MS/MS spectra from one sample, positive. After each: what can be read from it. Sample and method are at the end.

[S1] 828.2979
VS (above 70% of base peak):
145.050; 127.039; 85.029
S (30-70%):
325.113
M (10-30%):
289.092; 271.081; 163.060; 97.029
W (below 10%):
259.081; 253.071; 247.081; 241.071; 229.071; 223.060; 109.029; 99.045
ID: Ion C30H54NO25+, likely [M+NH4]+ of C30H50O25; structure open. (p = 0.98). Eluted at 29 s.
Peaks: 325.113 C12H21O10+; 289.092 C12H17O8+; 271.081 C12H15O7+; 253.071 C12H13O6+; 223.060 C11H11O5+; 163.060 C6H11O5+; 145.050 C6H9O4+; 127.039 C6H7O3+; 109.029 C6H5O2+; 99.045 C5H7O2+; 97.029 C5H5O2+; 85.029 C4H5O2+

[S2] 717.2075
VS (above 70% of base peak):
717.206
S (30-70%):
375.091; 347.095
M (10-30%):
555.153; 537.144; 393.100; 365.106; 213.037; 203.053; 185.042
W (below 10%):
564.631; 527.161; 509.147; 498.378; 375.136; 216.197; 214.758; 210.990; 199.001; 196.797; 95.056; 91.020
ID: Ion C25H42NaO22+, likely [M+Na]+ of C25H42O22; structure open. Likely class: Organooxygen compounds. (p = 0.95). Eluted at 33 s.
Peaks: 717.206 C25H42NaO22+ (precursor); 555.153 C19H32NaO17+; 537.144 C19H30NaO16+; 393.100 C13H22NaO12+; 375.091 C13H20NaO11+; 365.106 C12H22NaO11+; 347.095 C12H20NaO10+; 213.037 C7H10NaO6+; 203.053 C6H12NaO6+; 185.042 C6H10NaO5+

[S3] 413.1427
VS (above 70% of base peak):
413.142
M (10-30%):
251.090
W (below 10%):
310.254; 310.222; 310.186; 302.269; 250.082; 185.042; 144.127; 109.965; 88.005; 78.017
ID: Ion C17H26NaO10+, likely [M+Na]+ of C17H26O10; structure open. (p = 0.93). Eluted at 45 s.
Peaks: 413.142 C17H26NaO10+ (precursor); 251.090 C11H16NaO5+; 250.082 C11H15NaO5+•; 185.042 C6H10NaO5+
Structure candidates for C17H26O10 [M+Na]+, most likely first: COc1cc(CC(O)CO)cc(OC)c1OC1OC(CO)C(O)C(O)C1O 0.18; something else 0.82

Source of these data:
Sample origin: Mus musculus
Instrument: Q Exactive
Study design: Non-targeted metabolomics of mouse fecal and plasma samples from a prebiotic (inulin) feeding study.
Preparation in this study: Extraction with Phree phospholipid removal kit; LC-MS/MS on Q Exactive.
Extract: Phree phospholipid removal kit
Treatment: inulin prebiotic
Project: Plasma and Fecal Samples
